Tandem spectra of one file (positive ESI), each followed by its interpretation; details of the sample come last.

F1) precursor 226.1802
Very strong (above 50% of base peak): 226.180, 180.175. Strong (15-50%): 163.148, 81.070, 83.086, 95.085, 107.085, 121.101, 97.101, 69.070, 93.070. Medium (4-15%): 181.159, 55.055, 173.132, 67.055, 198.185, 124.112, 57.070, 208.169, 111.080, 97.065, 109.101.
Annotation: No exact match. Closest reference: FA 13:1;O2 ([M+H-H2O]+ 227.1642), shifted by -0.9840 (+HN -O). That gives C13H24NO2+. Reads as O replaced by NH (such as acid to amide). Treat the relationship as a lead only. Elutes at 4.3 min.
Peak assignments: m/z 55.055 C4H7+ | m/z 57.070 C4H9+ | m/z 67.055 C5H7+ | m/z 69.070 C5H9+ | m/z 81.070 C6H9+ | m/z 83.086 C6H11+ | m/z 93.070 C7H9+ | m/z 95.085 C7H11+ | m/z 97.065 C6H9O+ | m/z 97.101 C7H13+ | m/z 107.085 C8H11+ | m/z 109.101 C8H13+ | m/z 111.080 C7H11O+ | m/z 121.101 C9H13+ | m/z 124.112 C8H14N+ | m/z 163.148 C12H19+ loss of CH5NO2 | m/z 180.175 C12H22N+ loss of CH2O2 | m/z 181.159 C12H21O+ loss of CH3NO | m/z 226.180 precursor

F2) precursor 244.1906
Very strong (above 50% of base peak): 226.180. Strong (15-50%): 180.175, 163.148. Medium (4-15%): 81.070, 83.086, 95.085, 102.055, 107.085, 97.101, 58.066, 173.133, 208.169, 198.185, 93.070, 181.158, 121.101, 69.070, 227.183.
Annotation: C13H26NO3+; most likely C13H25NO3 as [M+H]+. No structure assigned. (p = 0.97). Elutes at 4.3 min.
Peak assignments: m/z 58.066 C3H8N+ | m/z 69.070 C5H9+ | m/z 81.070 C6H9+ | m/z 83.086 C6H11+ | m/z 93.070 C7H9+ | m/z 95.085 C7H11+ | m/z 97.101 C7H13+ | m/z 102.055 C4H8NO2+ | m/z 107.085 C8H11+ | m/z 121.101 C9H13+ | m/z 163.148 C12H19+ loss of CH7NO3 | m/z 173.133 C13H17+ loss of H9NO3 | m/z 180.175 C12H22N+ loss of CH2O2 + H2O | m/z 181.158 C12H21O+ loss of CH5NO2 | m/z 198.185 C12H24NO+ loss of CH2O2 | m/z 208.169 C13H22NO+ loss of 2 H2O | m/z 226.180 C13H24NO2+ loss of H2O
Ranked candidates for C13H25NO3 [M+H]+: 13-amino-13-oxotridecanoic acid, NC(=O)CCCCCCCCCCCC(=O)O (in silico) 21% | other 79%

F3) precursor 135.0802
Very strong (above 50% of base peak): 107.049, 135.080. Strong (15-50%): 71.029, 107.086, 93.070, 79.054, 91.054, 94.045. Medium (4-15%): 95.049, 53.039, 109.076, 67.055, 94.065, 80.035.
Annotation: The ion is C9H11O+. (p = 0.99). Elutes at 4.3 min.
Peak assignments: m/z 53.039 C4H5+ loss of C5H6O | m/z 67.055 C5H7+ loss of C4H4O | m/z 79.054 C6H7+ loss of C3H4O | m/z 91.054 C7H7+ loss of C2H4O | m/z 93.070 C7H9+ loss of C2H2O | m/z 95.049 C6H7O+ loss of C3H4 | m/z 107.049 C7H7O+ loss of C2H4 | m/z 107.086 C8H11+ loss of CO | m/z 135.080 precursor
Ranked candidates: Chavicol, C=CCc1ccc(O)cc1 as [M+H]+ 6% | 1-phenoxypropan-2-ol, CC(O)COc1ccccc1 as [M+H-H2O]+ 4% | other 90%

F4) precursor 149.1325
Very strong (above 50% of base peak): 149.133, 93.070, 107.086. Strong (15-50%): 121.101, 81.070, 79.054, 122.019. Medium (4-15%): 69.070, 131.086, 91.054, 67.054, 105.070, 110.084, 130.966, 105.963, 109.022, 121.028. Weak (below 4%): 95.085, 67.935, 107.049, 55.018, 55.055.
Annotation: The ion is C11H17+. (p = 1.00). Elutes at 4.4 min.
Peak assignments: m/z 55.055 C4H7+ loss of C7H10 | m/z 67.054 C5H7+ loss of C6H10 | m/z 69.070 C5H9+ loss of C6H8 | m/z 79.054 C6H7+ loss of C5H10 | m/z 81.070 C6H9+ loss of C5H8 | m/z 91.054 C7H7+ loss of C4H10 | m/z 93.070 C7H9+ loss of C4H8 | m/z 95.085 C7H11+ loss of C4H6 | m/z 105.070 C8H9+ loss of C3H8 | m/z 107.086 C8H11+ loss of C3H6 | m/z 121.101 C9H13+ loss of C2H4 | m/z 149.133 precursor

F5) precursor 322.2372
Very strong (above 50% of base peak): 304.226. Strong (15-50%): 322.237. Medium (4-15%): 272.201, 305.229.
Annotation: C19H32NO3+; most likely C19H31NO3 as [M+H]+. No structure assigned. (p = 0.99). Elutes at 4.4 min.
Peak assignments: m/z 272.201 C18H26NO+ loss of CH6O2 | m/z 304.226 C19H30NO2+ loss of H2O | m/z 322.237 precursor

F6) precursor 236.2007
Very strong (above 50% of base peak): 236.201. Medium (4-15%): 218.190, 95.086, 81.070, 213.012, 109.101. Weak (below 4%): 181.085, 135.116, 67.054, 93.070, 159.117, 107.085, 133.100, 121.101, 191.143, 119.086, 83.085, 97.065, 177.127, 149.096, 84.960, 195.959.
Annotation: The ion is C15H26NO+. (p = 0.99). Elutes at 4.4 min.
Peak assignments: m/z 67.054 C5H7+ | m/z 81.070 C6H9+ | m/z 83.085 C6H11+ | m/z 93.070 C7H9+ | m/z 95.086 C7H11+ | m/z 97.065 C6H9O+ | m/z 107.085 C8H11+ | m/z 109.101 C8H13+ | m/z 119.086 C9H11+ | m/z 121.101 C9H13+ | m/z 133.100 C10H13+ | m/z 135.116 C10H15+ | m/z 149.096 C10H13O+ loss of C5H13N | m/z 159.117 C12H15+ loss of C3H11NO | m/z 177.127 C12H17O+ loss of C3H9N | m/z 191.143 C13H19O+ loss of C2H7N | m/z 218.190 C15H24N+ loss of H2O | m/z 236.201 precursor

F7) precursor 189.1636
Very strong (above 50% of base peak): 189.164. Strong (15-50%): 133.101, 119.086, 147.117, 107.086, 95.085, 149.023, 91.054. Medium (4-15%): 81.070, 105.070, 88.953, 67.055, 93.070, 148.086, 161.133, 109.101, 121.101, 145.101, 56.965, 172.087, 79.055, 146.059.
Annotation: The ion is C14H21+. (p = 1.00). Elutes at 4.4 min.
Peak assignments: m/z 67.055 C5H7+ | m/z 79.055 C6H7+ | m/z 81.070 C6H9+ | m/z 91.054 C7H7+ loss of C7H14 | m/z 93.070 C7H9+ loss of C7H12 | m/z 95.085 C7H11+ loss of C7H10 | m/z 105.070 C8H9+ loss of C6H12 | m/z 107.086 C8H11+ loss of C6H10 | m/z 109.101 C8H13+ loss of C6H8 | m/z 119.086 C9H11+ loss of C5H10 | m/z 121.101 C9H13+ loss of C5H8 | m/z 133.101 C10H13+ loss of C4H8 | m/z 145.101 C11H13+ loss of C3H8 | m/z 147.117 C11H15+ loss of C3H6 | m/z 161.133 C12H17+ loss of C2H4 | m/z 189.164 precursor
Ranked candidates for C14H22O [M+H-H2O]+: C=C(C)C1CCC2(C)CCC(O)C=C2C1 7% | CC1(O)CCC2C=CCC3C(C21)C3(C)C (in silico) 3% | CC1=CC2(C=CC(C)O2)C(C(C)C)CC1 3% | other 87%

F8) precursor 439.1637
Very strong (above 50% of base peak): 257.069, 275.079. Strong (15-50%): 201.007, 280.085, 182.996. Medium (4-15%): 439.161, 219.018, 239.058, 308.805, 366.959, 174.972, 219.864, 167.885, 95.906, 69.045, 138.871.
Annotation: No confident match or formula. Elutes at 4.4 min.

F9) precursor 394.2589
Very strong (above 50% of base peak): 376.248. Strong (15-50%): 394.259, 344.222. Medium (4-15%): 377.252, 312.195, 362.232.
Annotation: C22H36NO5+; most likely C22H35NO5 as [M+H]+. No structure assigned. (p = 0.99). Elutes at 4.5 min.
Peak assignments: m/z 312.195 C20H26NO2+ loss of C2H10O3 | m/z 344.222 C21H30NO3+ loss of CH6O2 | m/z 362.232 C21H32NO4+ loss of CH4O | m/z 376.248 C22H34NO4+ loss of H2O | m/z 394.259 precursor

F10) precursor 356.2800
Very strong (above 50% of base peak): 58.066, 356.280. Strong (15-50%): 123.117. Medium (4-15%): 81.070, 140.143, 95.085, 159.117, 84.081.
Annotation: C20H38NO4+; most likely C20H37NO4 as [M+H]+. No structure assigned. (p = 0.97). Elutes at 4.5 min.
Peak assignments: m/z 58.066 C3H8N+ | m/z 81.070 C6H9+ | m/z 84.081 C5H10N+ | m/z 95.085 C7H11+ | m/z 123.117 C9H15+ | m/z 140.143 C9H18N+ | m/z 159.117 C12H15+ | m/z 356.280 precursor
Ranked candidates for C20H37NO4 [M+H]+: COC(=O)CCCCCCCCC(=O)OC1CC(C)(C)NC(C)(C)C1 (in silico) 11% | CCC(C)(CC(C)(C)C(=O)OC)C(=O)OC1CC(C)(C)NC(C)(C)C1 3% | other 86%

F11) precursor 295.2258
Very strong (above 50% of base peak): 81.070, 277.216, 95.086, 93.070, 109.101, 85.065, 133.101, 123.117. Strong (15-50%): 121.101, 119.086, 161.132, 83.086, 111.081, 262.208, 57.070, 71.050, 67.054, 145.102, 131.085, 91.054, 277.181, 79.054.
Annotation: The ion is C18H31O3+. (p = 1.00). Elutes at 4.5 min.
Peak assignments: m/z 57.070 C4H9+ | m/z 67.054 C5H7+ | m/z 71.050 C4H7O+ | m/z 79.054 C6H7+ | m/z 81.070 C6H9+ | m/z 83.086 C6H11+ | m/z 85.065 C5H9O+ | m/z 91.054 C7H7+ | m/z 93.070 C7H9+ | m/z 95.086 C7H11+ | m/z 109.101 C8H13+ | m/z 111.081 C7H11O+ | m/z 119.086 C9H11+ | m/z 121.101 C9H13+ | m/z 123.117 C9H15+ | m/z 131.085 C10H11+ | m/z 133.101 C10H13+ | m/z 145.102 C11H13+ | m/z 161.132 C12H17+ | m/z 277.216 C18H29O2+ loss of H2O

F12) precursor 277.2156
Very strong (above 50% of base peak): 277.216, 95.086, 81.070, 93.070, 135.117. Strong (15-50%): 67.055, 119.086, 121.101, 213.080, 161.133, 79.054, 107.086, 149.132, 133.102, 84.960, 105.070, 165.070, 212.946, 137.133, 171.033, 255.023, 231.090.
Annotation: The ion is C18H29O2+. (p = 1.00). Elutes at 4.5 min.
Peak assignments: m/z 67.055 C5H7+ | m/z 79.054 C6H7+ | m/z 81.070 C6H9+ | m/z 93.070 C7H9+ | m/z 95.086 C7H11+ | m/z 105.070 C8H9+ | m/z 107.086 C8H11+ | m/z 119.086 C9H11+ | m/z 121.101 C9H13+ | m/z 133.102 C10H13+ | m/z 135.117 C10H15+ | m/z 137.133 C10H17+ | m/z 149.132 C11H17+ | m/z 161.133 C12H17+ | m/z 277.216 precursor

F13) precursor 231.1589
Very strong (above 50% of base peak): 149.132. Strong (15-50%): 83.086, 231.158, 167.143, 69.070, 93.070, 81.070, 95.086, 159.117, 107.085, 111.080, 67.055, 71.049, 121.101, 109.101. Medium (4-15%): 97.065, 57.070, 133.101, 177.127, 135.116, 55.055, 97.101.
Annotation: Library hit: Dodecanedioic acid; C12H22O4; [M+H]+; O=C(O)CCCCCCCCCCC(=O)O. Branching and double-bond position are not determined by this spectrum. Elutes at 4.5 min.
Peak assignments: m/z 55.055 C4H7+ | m/z 57.070 C4H9+ | m/z 67.055 C5H7+ | m/z 69.070 C5H9+ | m/z 71.049 C4H7O+ | m/z 81.070 C6H9+ | m/z 83.086 C6H11+ | m/z 93.070 C7H9+ | m/z 95.086 C7H11+ | m/z 97.065 C6H9O+ | m/z 97.101 C7H13+ | m/z 107.085 C8H11+ | m/z 109.101 C8H13+ | m/z 111.080 C7H11O+ | m/z 121.101 C9H13+ | m/z 133.101 C10H13+ loss of C2H10O4 | m/z 135.116 C10H15+ loss of C2H8O4 | m/z 149.132 C11H17+ loss of CH6O4 | m/z 159.117 C12H15+ loss of H8O4 | m/z 167.143 C11H19O+ loss of CH2O2 + H2O | m/z 177.127 C12H17O+ loss of 3 H2O | m/z 231.158 precursor

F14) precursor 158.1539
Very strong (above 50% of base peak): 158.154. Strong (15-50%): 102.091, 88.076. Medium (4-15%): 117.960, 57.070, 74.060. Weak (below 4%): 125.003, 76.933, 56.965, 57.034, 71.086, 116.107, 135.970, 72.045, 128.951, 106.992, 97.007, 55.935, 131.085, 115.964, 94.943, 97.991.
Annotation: C9H20NO+; most likely C9H19NO as [M+H]+. No structure assigned. (p = 0.94). Elutes at 4.6 min.
Peak assignments: m/z 57.034 C3H5O+ | m/z 57.070 C4H9+ | m/z 71.086 C5H11+ loss of C4H9NO | m/z 72.045 C3H6NO+ loss of C6H14 | m/z 74.060 C3H8NO+ loss of C6H12 | m/z 88.076 C4H10NO+ loss of C5H10 | m/z 102.091 C5H12NO+ loss of C4H8 | m/z 116.107 C6H14NO+ loss of C3H6 | m/z 158.154 precursor

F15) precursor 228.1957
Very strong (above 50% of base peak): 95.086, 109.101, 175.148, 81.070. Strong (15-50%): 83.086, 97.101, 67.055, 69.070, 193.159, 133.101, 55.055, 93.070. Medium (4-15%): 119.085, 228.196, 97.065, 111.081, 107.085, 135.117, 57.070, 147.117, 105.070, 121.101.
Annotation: The ion is C13H26NO2+. (p = 1.00). Elutes at 4.6 min.
Peak assignments: m/z 55.055 C4H7+ | m/z 57.070 C4H9+ | m/z 67.055 C5H7+ | m/z 69.070 C5H9+ | m/z 81.070 C6H9+ | m/z 83.086 C6H11+ | m/z 93.070 C7H9+ | m/z 95.086 C7H11+ | m/z 97.065 C6H9O+ | m/z 97.101 C7H13+ | m/z 105.070 C8H9+ | m/z 107.085 C8H11+ | m/z 109.101 C8H13+ | m/z 111.081 C7H11O+ | m/z 119.085 C9H11+ | m/z 121.101 C9H13+ | m/z 133.101 C10H13+ loss of C3H13NO2 | m/z 135.117 C10H15+ loss of C3H11NO2 | m/z 147.117 C11H15+ loss of C2H11NO2 | m/z 175.148 C13H19+ loss of 2 H2O + NH3 | m/z 193.159 C13H21O+ loss of H2O + NH3 | m/z 228.196 precursor

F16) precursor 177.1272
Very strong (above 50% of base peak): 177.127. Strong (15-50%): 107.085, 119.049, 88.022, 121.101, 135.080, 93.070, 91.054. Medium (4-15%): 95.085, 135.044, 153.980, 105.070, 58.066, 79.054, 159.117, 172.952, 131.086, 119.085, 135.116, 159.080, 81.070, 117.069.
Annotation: The ion is C12H17O+. (p = 1.00). Elutes at 4.7 min.
Peak assignments: m/z 79.054 C6H7+ loss of C6H10O | m/z 81.070 C6H9+ loss of C6H8O | m/z 91.054 C7H7+ loss of C5H10O | m/z 93.070 C7H9+ loss of C5H8O | m/z 95.085 C7H11+ loss of C5H6O | m/z 105.070 C8H9+ loss of C4H8O | m/z 107.085 C8H11+ loss of C4H6O | m/z 117.069 C9H9+ loss of C3H8O | m/z 119.049 C8H7O+ loss of C4H10 | m/z 119.085 C9H11+ loss of C3H6O | m/z 121.101 C9H13+ loss of C3H4O | m/z 131.086 C10H11+ loss of C2H6O | m/z 135.080 C9H11O+ loss of C3H6 | m/z 135.116 C10H15+ loss of C2H2O | m/z 159.117 C12H15+ loss of H2O | m/z 177.127 precursor

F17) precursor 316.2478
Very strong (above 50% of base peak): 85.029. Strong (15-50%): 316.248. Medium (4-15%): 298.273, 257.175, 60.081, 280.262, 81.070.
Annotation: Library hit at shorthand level: CAR 10:0 | C17H33NO4 | [M+H]+. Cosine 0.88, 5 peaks. Elutes at 4.7 min.
Peak assignments: m/z 60.081 C3H10N+ | m/z 81.070 C6H9+ | m/z 85.029 C4H5O2+ | m/z 257.175 C14H25O4+ loss of C3H9N | m/z 316.248 precursor

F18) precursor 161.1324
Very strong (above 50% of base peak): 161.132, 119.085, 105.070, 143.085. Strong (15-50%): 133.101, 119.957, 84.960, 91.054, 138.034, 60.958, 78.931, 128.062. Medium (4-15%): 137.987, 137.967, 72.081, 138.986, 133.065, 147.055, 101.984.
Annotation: The ion is C12H17+. (p = 0.97). Elutes at 4.7 min.
Peak assignments: m/z 91.054 C7H7+ loss of C5H10 | m/z 105.070 C8H9+ loss of C4H8 | m/z 119.085 C9H11+ loss of C3H6 | m/z 133.101 C10H13+ loss of C2H4 | m/z 161.132 precursor

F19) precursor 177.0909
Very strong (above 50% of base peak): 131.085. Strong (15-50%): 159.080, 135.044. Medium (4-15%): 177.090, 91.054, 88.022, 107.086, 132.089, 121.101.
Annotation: The ion is C11H13O2+. (p = 1.00). Elutes at 4.8 min.
Peak assignments: m/z 91.054 C7H7+ loss of C4H6O2 | m/z 107.086 C8H11+ loss of C3H2O2 | m/z 121.101 C9H13+ loss of C2O2 | m/z 131.085 C10H11+ loss of CH2O2 | m/z 135.044 C8H7O2+ loss of C3H6 | m/z 159.080 C11H11O+ loss of H2O | m/z 177.090 precursor

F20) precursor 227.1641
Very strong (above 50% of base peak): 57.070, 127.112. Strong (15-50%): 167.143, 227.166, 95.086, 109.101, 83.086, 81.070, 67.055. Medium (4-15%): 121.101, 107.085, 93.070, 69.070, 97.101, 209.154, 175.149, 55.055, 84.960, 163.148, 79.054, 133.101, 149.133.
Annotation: The ion is C13H23O3+. (p = 0.99). Elutes at 4.8 min.
Peak assignments: m/z 55.055 C4H7+ | m/z 57.070 C4H9+ | m/z 67.055 C5H7+ | m/z 69.070 C5H9+ | m/z 79.054 C6H7+ | m/z 81.070 C6H9+ | m/z 83.086 C6H11+ | m/z 93.070 C7H9+ | m/z 95.086 C7H11+ | m/z 97.101 C7H13+ | m/z 107.085 C8H11+ | m/z 109.101 C8H13+ | m/z 121.101 C9H13+ | m/z 127.112 C8H15O+ | m/z 133.101 C10H13+ loss of C3H10O3 | m/z 149.133 C11H17+ loss of C2H6O3 | m/z 163.148 C12H19+ loss of CH2O2 + H2O | m/z 167.143 C11H19O+ loss of C2H4O2 | m/z 209.154 C13H21O2+ loss of H2O | m/z 227.166 precursor

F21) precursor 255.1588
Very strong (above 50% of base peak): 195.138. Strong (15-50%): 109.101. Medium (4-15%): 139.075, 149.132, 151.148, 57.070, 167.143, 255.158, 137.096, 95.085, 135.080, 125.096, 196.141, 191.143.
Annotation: The ion is C14H23O4+. (p = 0.99). Elutes at 4.8 min.
Peak assignments: m/z 57.070 C4H9+ | m/z 95.085 C7H11+ | m/z 109.101 C8H13+ | m/z 125.096 C8H13O+ | m/z 135.080 C9H11O+ | m/z 137.096 C9H13O+ | m/z 139.075 C8H11O2+ | m/z 149.132 C11H17+ | m/z 151.148 C11H19+ | m/z 167.143 C11H19O+ loss of C3H4O3 | m/z 191.143 C13H19O+ loss of CH2O2 + H2O | m/z 195.138 C12H19O2+ loss of C2H4O2 | m/z 255.158 precursor

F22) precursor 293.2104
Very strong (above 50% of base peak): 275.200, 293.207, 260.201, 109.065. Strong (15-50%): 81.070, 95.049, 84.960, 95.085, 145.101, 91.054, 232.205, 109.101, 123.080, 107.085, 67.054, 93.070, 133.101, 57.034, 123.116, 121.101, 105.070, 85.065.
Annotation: The ion is C18H29O3+. (p = 1.00). Elutes at 4.8 min.
Peak assignments: m/z 57.034 C3H5O+ | m/z 67.054 C5H7+ | m/z 81.070 C6H9+ | m/z 85.065 C5H9O+ | m/z 91.054 C7H7+ | m/z 93.070 C7H9+ | m/z 95.049 C6H7O+ | m/z 95.085 C7H11+ | m/z 105.070 C8H9+ | m/z 107.085 C8H11+ | m/z 109.065 C7H9O+ | m/z 109.101 C8H13+ | m/z 121.101 C9H13+ | m/z 123.080 C8H11O+ | m/z 123.116 C9H15+ | m/z 133.101 C10H13+ | m/z 145.101 C11H13+ | m/z 275.200 C18H27O2+ loss of H2O

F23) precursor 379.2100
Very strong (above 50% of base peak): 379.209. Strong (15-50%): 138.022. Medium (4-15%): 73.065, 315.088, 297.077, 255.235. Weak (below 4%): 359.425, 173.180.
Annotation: Unknown. Elutes at 4.9 min.

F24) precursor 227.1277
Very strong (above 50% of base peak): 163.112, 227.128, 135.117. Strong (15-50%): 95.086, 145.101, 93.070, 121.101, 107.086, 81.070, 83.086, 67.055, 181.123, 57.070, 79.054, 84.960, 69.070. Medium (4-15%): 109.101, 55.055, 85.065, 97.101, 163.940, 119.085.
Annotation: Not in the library, but it fragments like Dodecanedioic acid (O=C(O)CCCCCCCCCCC(=O)O) offset by -4.0313 = -H4. So [M+H]+ of C12H18O4. Most simply four fewer hydrogens (two more double bonds or rings), position undetermined. Treat the relationship as a lead only. Elutes at 4.9 min.
Peak assignments: m/z 55.055 C4H7+ | m/z 57.070 C4H9+ | m/z 67.055 C5H7+ | m/z 69.070 C5H9+ | m/z 79.054 C6H7+ | m/z 81.070 C6H9+ | m/z 83.086 C6H11+ | m/z 85.065 C5H9O+ | m/z 93.070 C7H9+ | m/z 95.086 C7H11+ | m/z 97.101 C7H13+ | m/z 107.086 C8H11+ | m/z 109.101 C8H13+ | m/z 119.085 C9H11+ | m/z 121.101 C9H13+ | m/z 135.117 C10H15+ loss of C2H4O4 | m/z 145.101 C11H13+ loss of CH6O4 | m/z 163.112 C11H15O+ loss of CH2O2 + H2O | m/z 181.123 C11H17O2+ loss of CH2O2 | m/z 227.128 precursor

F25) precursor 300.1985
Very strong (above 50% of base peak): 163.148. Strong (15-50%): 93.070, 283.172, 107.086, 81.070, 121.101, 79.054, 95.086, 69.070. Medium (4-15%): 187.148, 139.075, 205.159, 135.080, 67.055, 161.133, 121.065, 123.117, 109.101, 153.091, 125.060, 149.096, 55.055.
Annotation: The ion is C16H30NO2S+. (p = 0.93). Elutes at 4.9 min.
Peak assignments: m/z 55.055 C4H7+ | m/z 67.055 C5H7+ | m/z 69.070 C5H9+ | m/z 79.054 C6H7+ | m/z 81.070 C6H9+ | m/z 93.070 C7H9+ | m/z 95.086 C7H11+ | m/z 107.086 C8H11+ | m/z 109.101 C8H13+ | m/z 121.065 C8H9O+ | m/z 121.101 C9H13+ | m/z 123.117 C9H15+ | m/z 125.060 C7H9O2+ | m/z 135.080 C9H11O+ | m/z 139.075 C8H11O2+ | m/z 149.096 C10H13O+ | m/z 153.091 C9H13O2+ | m/z 161.133 C12H17+ | m/z 163.148 C12H19+ | m/z 187.148 C14H19+ | m/z 205.159 C14H21O+ loss of C2H9NOS | m/z 283.172 C16H27O2S+ loss of NH3

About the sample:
Species: Mus musculus
Mass spectrometer: Q Exactive
Sample: health: healthy; material: serum; extract: methanol-water (4:1); treatment: control (no sleep deprivation); method: C18 reverse phase, positive mode, Q Exactive; strain: C57BL/6N
Title: ONR Primary - plasma
